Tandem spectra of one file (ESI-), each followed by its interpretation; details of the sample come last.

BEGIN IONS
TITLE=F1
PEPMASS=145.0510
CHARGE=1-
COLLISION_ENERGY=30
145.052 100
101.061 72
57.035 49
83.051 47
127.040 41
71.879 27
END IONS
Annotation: Ion formula C6H9O4-; adduct and structure open. Eluted at 0.6 min.
Peaks:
  145.052 C6H9O4- (precursor)
  127.040 C6H7O3- loss of H2O
  101.061 C5H9O2- loss of CO2
  83.051 C5H7O- loss of CH2O3
  57.035 C3H5O- loss of C3H4O3

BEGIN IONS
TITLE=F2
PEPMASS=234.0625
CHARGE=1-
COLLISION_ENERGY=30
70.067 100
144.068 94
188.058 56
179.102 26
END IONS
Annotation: Ion formula C8H12NO7-; adduct and structure open. Eluted at 0.6 min.
Peaks:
  188.058 C7H10NO5- loss of CH2O2
  144.068 C6H10NO3- loss of C2H2O4
  70.067 C4H8N-

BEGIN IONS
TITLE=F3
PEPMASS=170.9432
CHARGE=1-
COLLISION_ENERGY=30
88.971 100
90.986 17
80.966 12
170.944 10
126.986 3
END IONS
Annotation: C2H3O5S2-; most likely C2H4O5S2 as [M-H]-. No structure assigned. Eluted at 0.6 min.
Peaks:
  170.944 C2H3O5S2- (precursor)
  90.986 C2H3O2S- loss of SO3
  88.971 C2HO2S- loss of H2O3S
  80.966 HO3S- loss of C2H2O2S
Candidates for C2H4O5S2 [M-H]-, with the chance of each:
  0.14 2-sulfosulfanylacetic acid, O=C(O)CSS(=O)(=O)O
  0.13 O=C(S)C(O)S(=O)(=O)O (in silico)
  0.07 2-sulfanyl-2-sulfoacetic acid, O=C(O)C(S)S(=O)(=O)O
  0.66 none of these

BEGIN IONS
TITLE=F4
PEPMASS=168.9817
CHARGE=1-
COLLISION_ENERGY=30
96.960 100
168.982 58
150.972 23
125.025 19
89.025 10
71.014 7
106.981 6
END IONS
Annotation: C3H5O6S-; most likely C3H6O6S as [M-H]-. No structure assigned. Likely class: Organic sulfuric acids and derivatives. Eluted at 0.7 min.
Peaks:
  168.982 C3H5O6S- (precursor)
  150.972 C3H3O5S- loss of H2O
  106.981 C2H3O3S- loss of CH2O3
  96.960 HO4S- loss of C3H4O2
  89.025 C3H5O3- loss of SO3
  71.014 C3H3O2- loss of H2O4S
Candidates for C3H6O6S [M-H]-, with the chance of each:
  0.34 2-O-sulfolactic acid, CC(OS(=O)(=O)O)C(=O)O
  0.04 Glycerone sulfate, O=C(CO)COS(=O)(=O)O
  0.04 (1-hydroxy-3-oxopropan-2-yl) hydrogen sulfate, O=CC(CO)OS(=O)(=O)O
  0.58 none of these

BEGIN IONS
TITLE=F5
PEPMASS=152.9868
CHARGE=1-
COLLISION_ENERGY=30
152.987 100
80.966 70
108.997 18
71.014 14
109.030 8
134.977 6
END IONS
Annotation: Ion formula C3H5O5S-; adduct and structure open. Eluted at 0.7 min.
Peaks:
  152.987 C3H5O5S- (precursor)
  108.997 C2H5O3S- loss of CO2
  80.966 HO3S- loss of C3H4O2
  71.014 C3H3O2- loss of H2O3S

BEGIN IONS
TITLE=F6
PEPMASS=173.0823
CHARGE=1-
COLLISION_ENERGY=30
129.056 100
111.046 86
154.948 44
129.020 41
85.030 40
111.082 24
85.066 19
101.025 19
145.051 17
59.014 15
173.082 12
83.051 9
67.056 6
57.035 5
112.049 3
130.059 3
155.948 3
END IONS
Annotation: C8H13O4-; most likely C8H14O4 as [M-H]-. No structure assigned. Eluted at 0.7 min.
Peaks:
  173.082 C8H13O4- (precursor)
  145.051 C6H9O4- loss of C2H4
  129.056 C6H9O3- loss of C2H4O
  129.020 C5H5O4- loss of C3H8
  111.082 C7H11O- loss of CH2O3
  111.046 C6H7O2- loss of C2H6O2
  101.025 C4H5O3- loss of C4H8O
  85.066 C5H9O- loss of C3H4O3
  85.030 C4H5O2- loss of C4H8O2
  83.051 C5H7O- loss of C3H6O3
  67.056 C5H7-
  59.014 C2H3O2-
  57.035 C3H5O-

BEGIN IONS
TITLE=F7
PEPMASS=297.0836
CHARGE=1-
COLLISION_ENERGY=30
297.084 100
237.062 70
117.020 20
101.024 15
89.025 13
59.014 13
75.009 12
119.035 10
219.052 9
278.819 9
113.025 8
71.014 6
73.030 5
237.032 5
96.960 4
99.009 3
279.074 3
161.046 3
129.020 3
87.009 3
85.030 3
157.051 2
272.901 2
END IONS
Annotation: Ion formula C10H17O10-; adduct and structure open. Eluted at 0.7 min.
Peaks:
  297.084 C10H17O10- (precursor)
  279.074 C10H15O9- loss of H2O
  237.062 C8H13O8- loss of C2H4O2
  219.052 C8H11O7- loss of C2H6O3
  161.046 C6H9O5-
  129.020 C5H5O4-
  119.035 C4H7O4-
  117.020 C4H5O4-
  113.025 C5H5O3-
  101.024 C4H5O3-
  99.009 C4H3O3-
  89.025 C3H5O3-
  75.009 C2H3O3-
  73.030 C3H5O2-
  71.014 C3H3O2-
  59.014 C2H3O2-

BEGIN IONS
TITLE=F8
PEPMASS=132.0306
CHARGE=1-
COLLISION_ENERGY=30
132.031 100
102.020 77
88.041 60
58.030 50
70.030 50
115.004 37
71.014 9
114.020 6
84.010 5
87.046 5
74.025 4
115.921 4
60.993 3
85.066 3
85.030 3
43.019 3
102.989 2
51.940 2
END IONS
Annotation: Ion formula C4H6NO4-; adduct and structure open. Eluted at 0.7 min.
Peaks:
  132.031 C4H6NO4- (precursor)
  115.004 C4H3O4- loss of NH3
  114.020 C4H4NO3- loss of H2O
  102.020 C3H4NO3- loss of CH2O
  88.041 C3H6NO2- loss of CO2
  84.010 C3H2NO2- loss of CH4O2
  74.025 C2H4NO2- loss of C2H2O2
  71.014 C3H3O2- loss of CH3NO2
  70.030 C3H4NO- loss of CH2O3
  60.993 CHO3- loss of C3H5NO
  58.030 C2H4NO- loss of C2H2O3

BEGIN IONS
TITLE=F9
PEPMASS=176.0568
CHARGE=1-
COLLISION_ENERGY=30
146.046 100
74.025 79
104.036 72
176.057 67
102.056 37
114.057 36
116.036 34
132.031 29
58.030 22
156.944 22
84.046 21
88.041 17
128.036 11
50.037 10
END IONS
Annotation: Ion formula C6H10NO5-; adduct and structure open. Eluted at 0.7 min.
Peaks:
  176.057 C6H10NO5- (precursor)
  146.046 C5H8NO4- loss of CH2O
  132.031 C4H6NO4- loss of C2H4O
  128.036 C5H6NO3- loss of CH4O2
  116.036 C4H6NO3- loss of C2H4O2
  114.057 C5H8NO2- loss of CH2O3
  104.036 C3H6NO3- loss of C3H4O2
  102.056 C4H8NO2- loss of C2H2O3
  88.041 C3H6NO2- loss of C3H4O3
  84.046 C4H6NO- loss of C2H4O4
  74.025 C2H4NO2-
  58.030 C2H4NO-

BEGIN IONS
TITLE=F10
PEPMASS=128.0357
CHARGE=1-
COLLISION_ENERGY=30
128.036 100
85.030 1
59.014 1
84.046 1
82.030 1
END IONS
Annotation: Ion formula C5H6NO3-; adduct and structure open. Eluted at 0.7 min.
Peaks:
  128.036 C5H6NO3- (precursor)
  85.030 C4H5O2- loss of HNCO
  84.046 C4H6NO- loss of CO2
  82.030 C4H4NO- loss of CH2O2
  59.014 C2H3O2- loss of C3H3NO

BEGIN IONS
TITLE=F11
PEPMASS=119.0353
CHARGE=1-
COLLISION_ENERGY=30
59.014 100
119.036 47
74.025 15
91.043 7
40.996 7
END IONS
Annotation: Ion formula C4H7O4-; adduct and structure open. Eluted at 0.7 min.
Peaks:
  119.036 C4H7O4- (precursor)
  59.014 C2H3O2- loss of C2H4O2

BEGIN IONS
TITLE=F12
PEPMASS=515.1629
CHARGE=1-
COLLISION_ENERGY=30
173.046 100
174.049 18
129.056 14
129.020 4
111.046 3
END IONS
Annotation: Formula only (level 4): ion C20H30ClF2N2O9-; adduct uncertain. Eluted at 0.8 min.
Peaks:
  173.046 C7H9O5-
  129.056 C6H9O3-

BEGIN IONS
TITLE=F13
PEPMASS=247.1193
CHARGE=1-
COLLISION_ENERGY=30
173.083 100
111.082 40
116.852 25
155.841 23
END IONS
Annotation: Ion formula C11H19O6-; adduct and structure open. Eluted at 1.1 min.
Peaks:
  173.083 C8H13O4- loss of C3H6O2
  111.082 C7H11O-

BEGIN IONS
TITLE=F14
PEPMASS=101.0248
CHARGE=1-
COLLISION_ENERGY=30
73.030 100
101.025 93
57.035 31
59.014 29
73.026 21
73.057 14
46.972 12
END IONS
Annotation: C4H5O3-; most likely C4H6O3 as [M-H]-. No structure assigned. Eluted at 1.6 min.
Peaks:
  101.025 C4H5O3- (precursor)
  73.030 C3H5O2- loss of CO
  59.014 C2H3O2- loss of C2H2O
  57.035 C3H5O- loss of CO2
Candidates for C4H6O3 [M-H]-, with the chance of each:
  0.17 Acetic anhydride, CC(=O)OC(C)=O
  0.14 Methyl pyruvate, COC(=O)C(C)=O
  0.05 3-ethyl-3-hydroxyoxiran-2-one, CCC1(O)OC1=O
  0.05 2-Oxobutyric acid, CCC(=O)C(=O)O
  0.03 1-hydroxybutane-2,3-dione, CC(=O)C(=O)CO (in silico)
  0.56 none of these

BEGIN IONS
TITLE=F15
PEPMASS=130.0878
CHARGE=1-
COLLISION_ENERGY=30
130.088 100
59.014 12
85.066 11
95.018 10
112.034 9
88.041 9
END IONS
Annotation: C6H12NO2-; most likely C6H13NO2 as [M-H]-. No structure assigned. Eluted at 1.6 min.
Peaks:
  130.088 C6H12NO2- (precursor)
  88.041 C3H6NO2- loss of C3H6
  85.066 C5H9O- loss of CH3NO
  59.014 C2H3O2- loss of C4H9N
Candidates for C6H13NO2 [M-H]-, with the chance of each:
  0.07 beta-Homovaline, CC(C)C(N)CC(=O)O
  0.05 3-Aminocaproic acid, CCCC(N)CC(=O)O
  0.88 none of these

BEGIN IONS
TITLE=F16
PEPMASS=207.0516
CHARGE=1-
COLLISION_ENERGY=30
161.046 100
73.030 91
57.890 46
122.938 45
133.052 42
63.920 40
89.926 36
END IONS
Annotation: Ion formula C7H11O7-; adduct and structure open. Eluted at 2.0 min.
Peaks:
  161.046 C6H9O5- loss of CH2O2
  133.052 C5H9O4- loss of C2H2O3
  73.030 C3H5O2-

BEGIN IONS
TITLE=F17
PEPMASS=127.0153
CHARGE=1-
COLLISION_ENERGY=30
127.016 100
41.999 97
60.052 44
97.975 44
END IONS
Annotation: Ion formula C4H3N2O3-; adduct and structure open. Eluted at 2.7 min.
Peaks:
  127.016 C4H3N2O3- (precursor)
  41.999 CNO- loss of C3H3NO2
Candidates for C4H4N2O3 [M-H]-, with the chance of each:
  0.37 Barbituric acid, O=C1CC(=O)NC(=O)N1
  0.07 5-hydroxy-2-oxo-1,3-dihydroimidazole-4-carbaldehyde, O=Cc1[nH]c(=O)[nH]c1O
  0.03 5-hydroxy-1,4-dihydropyrazine-2,3-dione, O=c1[nH]cc(O)[nH]c1=O
  0.53 none of these

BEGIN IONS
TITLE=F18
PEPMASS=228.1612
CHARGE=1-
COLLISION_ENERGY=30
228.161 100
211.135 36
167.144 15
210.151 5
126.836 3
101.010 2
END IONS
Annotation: C12H22NO3-; most likely C12H23NO3 as [M-H]-. No structure assigned. Likely class: Fatty Acyls. Eluted at 3.9 min.
Peaks:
  228.161 C12H22NO3- (precursor)
  211.135 C12H19O3- loss of NH3
  210.151 C12H20NO2- loss of H2O
  167.144 C11H19O- loss of CH3NO2
Candidates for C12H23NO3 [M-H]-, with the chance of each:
  0.12 12-amino-12-oxododecanoic acid, NC(=O)CCCCCCCCCCC(=O)O (in silico)
  0.88 none of these

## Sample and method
Source: Chryseobacterium timonianum
MS platform: Thermo Orbitrap Exploris 120
This injection: treatment: psychrophilic isolate inoculated, 6.5 C for 10 days; group: psychrophile; material: sterilized milk culture; method: negative ion mode; strain: isolate C5; chromatography: Reversed phase; ACQUITY UPLC HSS T3 (150 x 2.1mm,1.8um)
Title: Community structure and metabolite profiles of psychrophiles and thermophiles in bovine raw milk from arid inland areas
